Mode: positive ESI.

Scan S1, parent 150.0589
61.0116: 343 (C2H5S+ loss of C3H7NO2)
74.0248: 75
84.0442: 999 (C4H6NO+ loss of CH6OS)
85.0481: 76
87.0265: 135 (C4H7S+ loss of CH5NO2)
92.0235: 52
102.0546: 185 (C4H8NO2+ loss of CH4S)
104.0524: 171 (C4H10NS+ loss of CH2O2)
109.0510: 236
110.0364: 181
133.0305: 232
133.0515: 137
134.0494: 71
135.0305: 328
Result: The ion is C5H12NO2S+. Likely class: Carboxylic acids and derivatives. Confidence 1.00. Observed at 0.4 min.

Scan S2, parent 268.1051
84.0812: 22
110.0355: 26
117.0562: 21
135.0303: 74 (C5H3N4O+)
136.0408: 22
136.0620: 143 (C5H6N5+)
137.0457: 461 (C5H5N4O+)
138.0498: 39
150.0556: 51 (C8H8NO2+)
152.0568: 999 (C5H6N5O+)
153.0495: 68
198.0129: 45
216.0255: 29
244.0211: 59
Result: Likely formula C10H13N5O4 ([M+H]+, ion C10H14N5O4+). Likely class: Purine nucleosides. Confidence 0.95. Observed at 1.0 min.
Candidates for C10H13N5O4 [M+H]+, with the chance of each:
  2'-Deoxyguanosine, N=c1nc(O)c2ncn(C3CC(O)C(CO)O3)c2[nH]1 (14%)
  none of these (86%)

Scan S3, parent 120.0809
77.0395: 226 (C6H5+ loss of C2H5N)
78.0436: 25
91.0546: 405 (C7H7+ loss of CH3N)
92.0575: 49
93.0710: 43 (C7H9+ loss of HCN)
95.0490: 275
102.0444: 78
103.0541: 999 (C8H7+ loss of NH3)
104.0563: 92
105.0448: 587
106.0481: 54
118.0647: 62
120.0805: 195 (C8H10N+ precursor)
Result: The ion is C8H10N+. Possibly formed in the source. Confidence 1.00. Observed at 1.1 min.

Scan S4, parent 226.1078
82.0657: 24
83.0501: 26
84.0820: 22
101.0612: 29
126.0550: 999 (C6H8NO2+)
127.0385: 181 (C6H7O3+ loss of C5H9NO)
127.0565: 48
152.0741: 25
166.0851: 26
174.9862: 47
184.9702: 59
208.0975: 65 (C11H14NO3+ loss of H2O)
226.1077: 430 (C11H16NO4+ precursor)
Result: Likely formula C11H15NO4 ([M+H]+, ion C11H16NO4+). Confidence 0.94. Observed at 2.6 min.
Candidates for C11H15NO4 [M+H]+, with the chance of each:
  5-(3-hydroxy-2-methyl-4-oxo-1-pyridinyl)pentanoic acid, Cc1c(O)c(=O)ccn1CCCCC(=O)O (22%)
  none of these (78%)

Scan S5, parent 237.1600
72.0811: 103 (C4H10N+)
103.0535: 86 (C8H7+)
105.0701: 89 (C8H9+)
107.0498: 394 (C7H7O+)
120.0803: 79 (C8H10N+)
121.0650: 999 (C8H9O+)
122.0687: 89
132.0814: 397 (C9H10N+)
149.0601: 732 (C9H9O2+ loss of C4H12N2)
178.0743: 90
192.0984: 170
220.1344: 310 (C13H18NO2+ loss of NH3)
234.9528: 291
237.1616: 94 (C13H21N2O2+ precursor)
Result: Likely formula C13H20N2O2 ([M+H]+, ion C13H21N2O2+). Likely class: Benzene and substituted derivatives. Confidence 0.98. Observed at 2.6 min.
Candidates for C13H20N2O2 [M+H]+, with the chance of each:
  NCCCCNC(=O)CCc1cccc(O)c1 (in silico) (17%)
  N-(4-aminobutyl)-3-(2-hydroxyphenyl)propanamide, NCCCCNC(=O)CCc1ccccc1O (5%)
  none of these (78%)

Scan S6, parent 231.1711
69.0698: 61 (C5H9+)
70.0652: 358 (C4H8N+)
72.0809: 659 (C4H10N+)
84.0810: 80 (C5H10N+)
84.9596: 48
86.0967: 612 (C5H12N+)
116.0709: 999 (C5H10NO2+)
130.0662: 62
133.0765: 154 (C8H9N2+ loss of C3H14O3)
135.0693: 53
146.0617: 58
156.0773: 58
194.1556: 58
212.1652: 54
Result: Likely formula C11H22N2O3 ([M+H]+, ion C11H23N2O3+). Confidence 0.96. Observed at 2.8 min.

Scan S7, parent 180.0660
77.0387: 166 (C6H5+)
95.0492: 223 (C6H7O+ loss of C3H3NO2)
105.0344: 999 (C7H5O+ loss of C2H5NO2)
106.0388: 68
Result: The ion is C9H10NO3+. Confidence 1.00. Observed at 2.8 min.

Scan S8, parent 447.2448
72.0805: 266 (C4H10N+)
86.0971: 509 (C5H12N+)
102.0546: 331 (C4H8NO2+)
110.0695: 155
173.1286: 150 (C8H17N2O2+)
187.1073: 185 (C8H15N2O3+)
187.1449: 154 (C9H19N2O2+)
197.1288: 256 (C10H17N2O2+)
201.1234: 999 (C9H17N2O3+)
215.1386: 395 (C10H19N2O3+)
219.1342: 289 (C9H19N2O4+)
229.1197: 822 (C10H17N2O4+)
231.0963: 187
243.1349: 267 (C11H19N2O4+)
Result: Likely formula C19H34N4O8 ([M+H]+, ion C19H35N4O8+). Likely class: Polypeptides. Confidence 0.92. Observed at 2.9 min.
Candidates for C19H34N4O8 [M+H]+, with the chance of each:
  CC(C)CC(NC(=O)C(CCC(=O)O)NC(=O)C(N)C(C)C)C(=O)NC(CO)C(=O)O (in silico) (12%)
  CCC(C)C(NC(=O)C(CCC(=O)O)NC(=O)C(N)C(C)C)C(=O)NC(CO)C(=O)O (in silico) (5%)
  none of these (83%)

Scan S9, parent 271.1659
94.0650: 66 (C6H8N+)
98.0965: 43 (C6H12N+)
101.0593: 30 (C5H9O2+)
108.0810: 48 (C7H10N+)
126.0917: 58 (C7H12NO+)
136.0757: 190 (C8H10NO+)
144.1021: 48 (C7H14NO2+)
152.0715: 40 (C8H10NO2+)
153.1031: 18 (C8H13N2O+)
154.0865: 103 (C8H12NO2+)
171.1133: 78 (C8H15N2O2+)
226.0461: 23
253.1544: 30 (C13H21N2O3+ loss of H2O)
271.1660: 999 (C13H23N2O4+ precursor)
Result: Likely formula C13H22N2O4 ([M+H]+, ion C13H23N2O4+). Confidence 0.78. Observed at 2.9 min.
Candidates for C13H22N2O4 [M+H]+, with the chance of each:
  O=C(O)CCCCN=CCC=NCCCCC(=O)O (in silico) (10%)
  none of these (90%)

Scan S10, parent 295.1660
83.0494: 45 (C5H7O+)
84.0815: 27
95.0600: 63 (C5H7N2+)
101.0602: 90 (C5H9O2+)
120.0812: 39 (C8H10N+)
121.0770: 54 (C7H9N2+)
129.1014: 30
133.0758: 180 (C8H9N2+)
136.0755: 49 (C8H10NO+)
177.1038: 87
195.1131: 927 (C10H15N2O2+)
196.1169: 91
197.1290: 50 (C10H17N2O2+ loss of C5H6O2)
295.1660: 999 (C15H23N2O4+ precursor)
Result: Best ion formula, uncertain: C15H23N2O4+. Confidence 0.61. Observed at 3.0 min.

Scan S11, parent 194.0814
76.0383: 22
91.0252: 22
91.0545: 999 (C7H7+)
92.0584: 118
107.0478: 34
135.0435: 104 (C8H7O2+ loss of C2H5NO)
Result: The ion is C10H12NO3+. Confidence 1.00. Observed at 3.1 min.

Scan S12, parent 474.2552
86.0968: 452 (C5H12N+)
102.0544: 268 (C4H8NO2+)
129.1020: 150 (C6H13N2O+)
157.0627: 223
185.0566: 208 (C7H9N2O4+)
199.0709: 413 (C8H11N2O4+)
215.1400: 208 (C10H19N2O3+)
216.0987: 954 (C8H14N3O4+)
226.0839: 244
231.1708: 185 (C11H23N2O3+)
244.0937: 999 (C9H14N3O5+)
245.0985: 204
298.1381: 146
357.1811: 183 (C18H23N5O3+•)
Result: Likely formula C20H35N5O8 ([M+H]+, ion C20H36N5O8+). Likely class: Polypeptides. Confidence 0.94. Observed at 3.2 min.
Candidates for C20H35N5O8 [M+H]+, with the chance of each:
  CC(C)CC(NC(=O)C(CCC(=O)O)NC(=O)C(N)CC(N)=O)C(=O)NC(C(=O)O)C(C)C (in silico) (10%)
  CCC(C)C(NC(=O)C(CCC(=O)O)NC(=O)C(N)CC(N)=O)C(=O)NC(C(=O)O)C(C)C (in silico) (3%)
  none of these (87%)

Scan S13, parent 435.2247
70.0652: 128 (C4H8N+)
72.0792: 60
84.0828: 91
110.0703: 90
120.0809: 173 (C8H10N+)
129.1011: 97
130.0521: 54
136.0755: 572 (C8H10NO+)
137.0791: 74
187.1101: 77
193.0977: 377 (C10H13N2O2+)
215.1396: 999 (C10H19N2O3+)
216.1439: 85
433.2005: 65
Result: Likely formula C21H30N4O6 ([M+H]+, ion C21H31N4O6+). Confidence 0.93. Observed at 3.2 min.
Candidates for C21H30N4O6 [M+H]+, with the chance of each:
  CC(C)C(NC(=O)C1CCCN1C(=O)C(Cc1ccc(O)cc1)NC(=O)CN)C(=O)O (in silico) (14%)
  CC(C)C(NC(=O)C1CCCN1C(=O)CNC(=O)C(N)Cc1ccc(O)cc1)C(=O)O (in silico) (7%)
  none of these (79%)

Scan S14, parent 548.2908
86.0965: 214 (C5H12N+)
120.0805: 112 (C8H10N+)
130.0859: 111 (C6H12NO2+)
175.1080: 191 (C7H15N2O3+)
185.0930: 131 (C8H13N2O3+)
201.1242: 999 (C9H17N2O3+)
203.1026: 312 (C8H15N2O4+)
215.1395: 145 (C10H19N2O3+)
219.1360: 201 (C12H17N3O+•)
229.1181: 363 (C10H17N2O4+)
243.1349: 120 (C11H19N2O4+)
284.1596: 137 (C13H22N3O4+)
312.1548: 126 (C14H22N3O5+)
331.1612: 109
Result: Likely formula C23H41N5O10 ([M+H]+, ion C23H42N5O10+). Confidence 0.95. Observed at 3.2 min.

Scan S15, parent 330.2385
72.0801: 155 (C4H10N+)
84.0806: 90 (C5H10N+)
86.0968: 402 (C5H12N+)
110.0708: 214 (C5H8N3+)
120.0803: 132 (C8H10N+)
123.0445: 115 (C7H7O2+)
128.1071: 201 (C7H14NO+)
130.0649: 121 (C9H8N+)
132.1008: 75
136.0813: 80
149.0590: 80
171.1496: 147 (C9H19N2O+)
173.1293: 999 (C8H17N2O2+)
257.1039: 94
Result: Likely formula C16H31N3O4 ([M+H]+, ion C16H32N3O4+). Confidence 0.93. Observed at 3.4 min.

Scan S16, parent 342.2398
70.0655: 369 (C4H8N+)
72.0814: 275 (C4H10N+)
74.0595: 87 (C3H8NO+)
86.0965: 999 (C5H12N+)
87.0989: 101
110.0708: 277 (C5H8N3+)
114.0639: 83
120.0800: 113
183.1506: 458
185.1655: 562 (C10H21N2O+)
213.1622: 84
229.1559: 809 (C11H21N2O3+)
242.1194: 108
245.1859: 165 (C12H25N2O3+ loss of C5H7NO)
Result: Likely formula C17H31N3O4 ([M+H]+, ion C17H32N3O4+). Likely class: Carboxylic acids and derivatives. Confidence 0.95. Observed at 3.5 min.

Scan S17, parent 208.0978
84.9594: 95
91.0544: 221 (C7H7+)
103.0541: 116 (C8H7+)
105.0701: 999 (C8H9+)
106.0733: 119
138.9640: 137
156.9741: 72
166.9628: 59
174.9836: 383
176.9794: 52
184.9703: 118
Result: The ion is C11H14NO3+. Confidence 1.00. Observed at 3.6 min.

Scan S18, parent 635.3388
86.0966: 483 (C5H12N+)
120.0813: 398 (C8H10N+)
133.0611: 573 (C4H9N2O3+)
169.1341: 537 (C9H17N2O+)
197.1276: 331 (C8H15N5O+•)
199.1812: 826 (C11H23N2O+)
227.1761: 999 (C12H23N2O2+)
249.1252: 495 (C13H17N2O3+)
277.1190: 295
280.1306: 554 (C13H18N3O4+)
296.1968: 276 (C15H26N3O3+)
356.2187: 629 (C17H30N3O5+)
413.2773: 347
452.2202: 301
Result: Likely formula C30H46N6O9 ([M+H]+, ion C30H47N6O9+). Confidence 0.91. Observed at 3.7 min.

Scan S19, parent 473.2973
72.0806: 66 (C4H10N+)
86.0965: 679 (C5H12N+)
102.0556: 100 (C4H8NO2+)
118.0862: 64 (C5H12NO2+)
120.0817: 91 (C8H10N+)
136.0749: 57
185.1664: 58
197.1283: 153 (C10H17N2O2+)
201.1247: 74 (C9H17N2O3+)
215.1396: 999 (C10H19N2O3+)
216.1424: 101
231.1717: 248 (C11H23N2O3+)
243.1352: 615 (C11H19N2O4+)
244.1376: 102
Result: Likely formula C22H40N4O7 ([M+H]+, ion C22H41N4O7+). Confidence 0.98. Observed at 3.7 min.

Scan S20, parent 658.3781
86.0966: 243 (C5H12N+)
169.0618: 145 (C7H9N2O3+)
186.0872: 999 (C7H12N3O3+)
215.1394: 191 (C10H19N2O3+)
231.1704: 141 (C11H23N2O3+)
243.1350: 358
299.1726: 624 (C13H23N4O4+)
335.1396: 160 (C20H19N2O3+)
357.1726: 142
428.2154: 524 (C18H30N5O7+)
541.2994: 169
615.2788: 724
616.2843: 225
658.3726: 226 (C29H52N7O10+ precursor)
Result: Likely formula C29H51N7O10 ([M+H]+, ion C29H52N7O10+). Confidence 0.97. Observed at 3.8 min.

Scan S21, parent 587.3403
86.0967: 185 (C5H12N+)
155.1174: 153 (C8H15N2O+)
183.1129: 127 (C9H15N2O2+)
197.1288: 90 (C10H17N2O2+)
200.1398: 999 (C9H18N3O2+)
201.1400: 141 (C13H17N2+)
215.1387: 196 (C10H19N2O3+)
228.1341: 621 (C10H18N3O3+)
229.1377: 85
229.1517: 96
231.1691: 86
243.1341: 193 (C11H19N2O4+)
357.1783: 452 (C15H25N4O6+)
358.1801: 130
Result: Likely formula C26H46N6O9 ([M+H]+, ion C26H47N6O9+). Confidence 0.98. Observed at 3.8 min.

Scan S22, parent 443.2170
120.0782: 71
145.0285: 205 (C9H5O2+)
146.0316: 74
149.0601: 67 (C9H9O2+)
159.0929: 55 (C10H11N2+)
177.0554: 999 (C10H9O3+)
178.0570: 155
250.1441: 161 (C14H20NO3+)
251.1486: 57
267.1723: 189 (C14H23N2O3+)
363.1410: 51
379.0221: 50
441.2387: 67
441.2982: 61
Result: The ion is C24H31N2O6+. Confidence 0.95. Observed at 4.2 min.

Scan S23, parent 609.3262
180.1013: 100 (C10H14NO2+)
358.1543: 167 (C22H20N3O2+)
359.1605: 992 (C19H23N2O5+)
360.1632: 224
464.2156: 102
466.2348: 999 (C26H32N3O5+)
467.2404: 641 (C26H33N3O5+•)
468.2485: 425 (C26H34N3O5+)
469.2557: 103 (C26H35N3O5+•)
482.2310: 163
484.2466: 101
485.2531: 147 (C28H37O7+)
591.3191: 457 (C33H43N4O6+ loss of H2O)
592.3198: 147
Result: Likely formula C33H44N4O7 ([M+H]+, ion C33H45N4O7+). Likely class: Tetrapyrroles and derivatives. Confidence 0.98. Observed at 4.2 min.

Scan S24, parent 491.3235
86.0967: 579 (C5H12N+)
120.0808: 999 (C8H10N+)
121.0844: 156
132.1017: 125 (C6H14NO2+)
184.0731: 201 (C9H12O4+•)
185.1651: 263 (C10H21N2O+)
217.1402: 117
219.1502: 351 (C13H19N2O+)
229.1567: 242 (C14H19N3+•)
231.1713: 356 (C11H23N2O3+)
233.1653: 990 (C14H21N2O+)
234.1677: 128
247.1443: 188 (C14H19N2O2+)
261.1602: 768 (C15H21N2O2+)
Result: Likely formula C26H42N4O5 ([M+H]+, ion C26H43N4O5+). Likely class: Polypeptides. Confidence 0.97. Observed at 4.3 min.

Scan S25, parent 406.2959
135.1180: 50 (C10H15+)
147.1180: 48 (C11H15+)
157.1033: 41
159.1173: 71 (C12H15+)
175.1116: 38 (C12H15O+)
343.2656: 38 (C23H35O2+ loss of CH5NO2)
353.2491: 154 (C24H33O2+ loss of 2 H2O + NH3)
360.2945: 42
370.2744: 98 (C24H36NO2+ loss of 2 H2O)
371.2629: 45
387.0760: 48
388.2859: 715 (C24H38NO3+ loss of H2O)
389.2884: 173
406.2957: 999 (C24H40NO4+ precursor)
Result: Likely formula C24H39NO4 ([M+H]+, ion C24H40NO4+). Confidence 0.77. Observed at 4.4 min.
Candidates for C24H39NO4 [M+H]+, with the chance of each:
  CC(CCC(=O)O)C1CCC2C3C(=NO)CC4CC(O)CCC4(C)C3CCC12C (13%)
  CC(CCC(=O)O)C1CCC2C3NC(=O)CC4CC(O)CCC4(C)C3CCC12C (10%)
  CC(CCC(=O)O)C1CCC2C3CCC4CC(O)CCC4(C)C3CC(=O)NC12C (6%)
  CC(CCC(=O)O)C1CCC2C3C(N)C(=O)C4CC(O)CCC4(C)C3CCC12C (in silico) (6%)
  CC(CCC(=O)O)C1CCC2C1(C)CCC1C3(C)CCC(O)CC3CC(=O)C12N (4%)
  none of these (61%)

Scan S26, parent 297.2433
67.0543: 203 (C5H7+)
79.0547: 189 (C6H7+)
81.0703: 646 (C6H9+)
93.0696: 390 (C7H9+)
95.0855: 999 (C7H11+)
107.0851: 351 (C8H11+)
109.1009: 514 (C8H13+)
121.1017: 354 (C9H13+)
123.1173: 216 (C9H15+)
133.1014: 252 (C10H13+)
135.1174: 412 (C10H15+)
145.1018: 211 (C11H13+)
147.1171: 242 (C11H15+)
279.2334: 201 (C18H31O2+ loss of H2O)
Result: The ion is C18H33O3+. Confidence 1.00. Observed at 5.8 min.

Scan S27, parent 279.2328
79.0549: 279 (C6H7+)
81.0703: 953 (C6H9+)
93.0700: 481 (C7H9+)
95.0858: 999 (C7H11+)
105.0699: 236 (C8H9+)
107.0850: 410 (C8H11+)
109.1011: 380 (C8H13+)
119.0853: 296 (C9H11+)
121.1015: 353 (C9H13+)
133.1014: 238 (C10H13+)
135.1169: 321 (C10H15+)
145.1020: 243 (C11H13+)
159.1167: 228
161.1321: 219 (C12H17+)
Result: The ion is C18H31O2+. Confidence 1.00. Observed at 5.8 min.

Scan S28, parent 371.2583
119.0853: 218 (C9H11+)
133.1019: 227 (C10H13+)
145.1016: 892 (C11H13+)
147.1173: 999 (C11H15+)
159.1173: 223 (C12H15+)
161.1342: 312
185.1333: 217 (C14H17+)
199.1481: 414 (C15H19+)
213.1650: 370 (C16H21+)
307.2426: 255 (C23H31+ loss of CH2O2 + H2O)
325.2548: 551 (C23H33O+ loss of CH2O2)
335.2398: 194
337.2544: 200
355.2670: 286
Result: The ion is C24H35O3+. Likely class: Steroids and steroid derivatives. Confidence 1.00. Observed at 6.0 min.

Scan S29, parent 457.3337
95.0861: 926 (C7H11+)
107.0857: 531 (C8H11+)
121.1009: 827 (C9H13+)
133.1013: 632 (C10H13+)
135.1175: 999 (C10H15+)
147.1173: 536 (C11H15+)
149.1325: 562 (C11H17+)
161.1327: 707 (C12H17+)
163.1487: 701 (C12H19+)
173.1326: 637 (C13H17+)
175.1482: 654 (C13H19+)
189.1652: 701 (C14H21+)
201.1648: 580 (C15H21+)
203.1808: 532 (C15H23+)
Result: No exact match. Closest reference: 2a-Acetoxy-3,22-stictandione, CC(=O)OC1CC2(C)C(CCC3(C)C2CCC2C4(C)CCC(C)(C)C(=O)C4CCC23C)C(C)(C)C1=O ([M+H]+ 499.3782), shifted by -42.0470 (-C3H6). Formula C29H44O4, [M+H]+. The scaffold is a hypothesis. Observed at 6.6 min.

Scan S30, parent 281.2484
69.0702: 325 (C5H9+)
79.0554: 323 (C6H7+)
81.0701: 561 (C6H9+)
83.0857: 480 (C6H11+)
91.0549: 316 (C7H7+)
93.0694: 322 (C7H9+)
95.0859: 999 (C7H11+)
105.0700: 356 (C8H9+)
107.0854: 497 (C8H11+)
109.1011: 613 (C8H13+)
119.0859: 417 (C9H11+)
121.1010: 477 (C9H13+)
133.1019: 491 (C10H13+)
147.1166: 430 (C11H15+)
Result: The ion is C18H33O2+. Likely class: Fatty Acyls. Confidence 1.00. Observed at 6.9 min.

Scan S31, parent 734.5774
264.2676: 220 (C18H34N+)
265.2525: 109 (C18H33O+)
272.2585: 98 (C16H34NO2+)
282.2802: 674 (C18H36NO+)
283.2826: 190
300.2910: 297 (C18H38NO2+)
301.2982: 73
536.5063: 258 (C34H66NO3+)
537.5142: 111
554.5159: 999 (C34H68NO4+)
555.5186: 404
556.5135: 61
572.5287: 424 (C34H70NO5+)
573.5314: 206
Result: Likely formula C40H79NO10 ([M+H]+, ion C40H80NO10+). Confidence 0.97. Observed at 9.6 min.

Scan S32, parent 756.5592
117.0903: 35 (C6H13O2+)
215.1445: 30 (C15H19O+)
233.1768: 30
389.2457: 27
505.3293: 22
756.5621: 999 (C40H79NNaO10+ precursor)
Result: [M+Na]+ of HexCer 34:0;O4, C40H79NO10. This ion alone may not settle the call. Confidence 0.93. Observed at 9.6 min.

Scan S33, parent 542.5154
240.2657: 101
252.2700: 472 (C17H34N+)
253.2707: 138
254.2501: 127
266.2833: 130 (C18H36N+)
270.2799: 896 (C17H36NO+)
271.2794: 134
284.2966: 202 (C18H38NO+)
288.2895: 85 (C17H38NO2+)
506.4946: 456 (C33H64NO2+ loss of 2 H2O)
507.4958: 201
524.5053: 999 (C33H66NO3+ loss of H2O)
525.5075: 340
526.5093: 80
Result: Likely formula C33H67NO4 ([M+H]+, ion C33H68NO4+). Likely class: Sphingolipids. Confidence 0.97. Observed at 10.3 min.

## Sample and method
Organism or sample type: Mus musculus
Mass spectrometer: maXis
Preparation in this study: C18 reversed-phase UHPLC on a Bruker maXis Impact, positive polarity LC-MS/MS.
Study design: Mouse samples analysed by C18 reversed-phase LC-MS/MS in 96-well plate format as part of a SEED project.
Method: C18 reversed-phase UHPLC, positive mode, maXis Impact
Title: SEED - select analysis files
